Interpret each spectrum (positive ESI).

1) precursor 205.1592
81.0701 52 C6H9+
95.0856 134 C7H11+
105.0699 152 C8H9+
107.0858 51 C8H11+
113.0961 158 C7H13O+
119.0856 70 C9H11+
121.1012 68 C9H13+
131.0856 84 C10H11+
145.1013 189 C11H13+
147.1169 243 C11H15+
159.1170 40 C12H15+
161.1325 39 C12H17+
187.1482 399 C14H19+
205.1590 999 C14H21O+ precursor
Assignment: The ion is C14H21O+. Observed at 4.0 min.

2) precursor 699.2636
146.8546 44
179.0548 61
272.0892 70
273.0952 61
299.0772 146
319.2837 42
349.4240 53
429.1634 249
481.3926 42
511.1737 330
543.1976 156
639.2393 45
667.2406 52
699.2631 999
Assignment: Unknown. Observed at 4.0 min.

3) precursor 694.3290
85.0287 71 C4H5O2+
105.0183 115 C3H5O4+
127.0388 151 C6H7O3+
145.0499 67 C6H9O4+
150.0679 69
159.1168 66 C12H15+
161.0963 999 C11H13O+
175.1124 54 C12H15O+
176.1196 240 C12H16O+•
197.1540 67 C12H21O2+
215.1640 64 C12H23O3+
231.0505 83 C9H11O7+
249.0608 57 C9H13O8+
249.1851 734 C16H25O2+
Assignment: Ion C31H52NO16+; neutral C31H48O16, RDBE 8; structure open. Observed at 4.1 min.

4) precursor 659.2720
122.0962 78 C8H12N+
150.0914 336 C9H12NO+
277.0969 89 C17H13N2O2+
400.1679 93
426.1438 95 C25H20N3O4+
428.1599 102 C25H22N3O4+
442.1782 118
454.1396 412 C26H20N3O5+
460.1893 131
472.1500 999 C26H22N3O6+
504.1715 247
609.2357 110 C34H33N4O7+
623.2545 112
641.2619 428 C35H37N4O8+
Assignment: Likely formula C35H38N4O9 ([M+H]+, ion C35H39N4O9+). Class: Tetrapyrroles and derivatives. Observed at 4.2 min.

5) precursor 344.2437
95.0857 46 C7H11+
125.0594 33
137.0600 392 C8H9O2+
161.0949 38
193.1240 32
231.1750 53 C16H23O+
249.0478 37
249.1850 155 C16H25O2+
277.1800 999 C17H25O3+
295.1899 427 C17H27O4+
Assignment: Likely formula C18H30O5 ([M+NH4]+, ion C18H34NO5+). Observed at 4.4 min.
Chance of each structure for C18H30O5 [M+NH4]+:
- 11-(2-methoxy-3,4-dimethyl-5-oxofuran-2-yl)undecanoic acid, COC1(CCCCCCCCCCC(=O)O)OC(=O)C(C)=C1C 21%
- COC(=O)CCCCCCCCCCC1(O)OC(=O)C(C)=C1C 5%
- methyl 13-oxo-13-(2-oxooxolan-3-yl)tridecanoate, COC(=O)CCCCCCCCCCCC(=O)C1CCOC1=O 4%
- other 70%

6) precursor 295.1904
81.0701 84 C6H9+
109.0650 40
111.0442 141 C6H7O2+
135.1170 43 C10H15+
137.0598 999 C8H9O2+
147.1169 53 C11H15+
149.0963 37
161.0963 61 C11H13O+
175.1121 51 C12H15O+
203.1797 90 C15H23+
231.1745 139 C16H23O+
249.1852 114 C16H25O2+
277.1799 413 C17H25O3+
295.1903 141 C17H27O4+ precursor
Assignment: The ion is C17H27O4+. May be an in-source fragment of scan 5. Observed at 4.4 min.

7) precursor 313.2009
81.0701 93 C6H9+
111.0443 182 C6H7O2+
135.1168 60 C10H15+
137.0598 999 C8H9O2+
147.1169 59 C11H15+
161.0960 75 C11H13O+
175.1122 78
203.1796 108 C15H23+
213.1643 62 C16H21+
231.1749 156 C16H23O+
248.9011 70
249.1862 158
277.1800 734 C17H25O3+
295.1901 237 C17H27O4+
Assignment: The ion is C17H29O5+. Observed at 4.4 min.

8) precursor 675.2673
349.6580 14
483.1607 13
491.5716 16
497.1830 193
511.1982 18
542.1722 14 C30H25FN3O6+
555.1866 18
557.2057 24
616.2208 17 C31H35FNO11+
643.2433 113 C31H36FN4O10+
644.2485 186 C31H37FN4O10+•
657.2546 144 C32H38FN4O10+
660.2364 24
675.2668 999 C32H40FN4O11+ precursor
Assignment: Best formula C32H39FN4O11 as [M+H]+; not identified further. Observed at 4.7 min.

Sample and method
Source: Cucumis melo
Acquired on: Q Exactive
Material: leaf 6
Treatment: Pseudomonas 1606 and 3610 together
Project: bacterized plants
Keywords: Bacterized plants
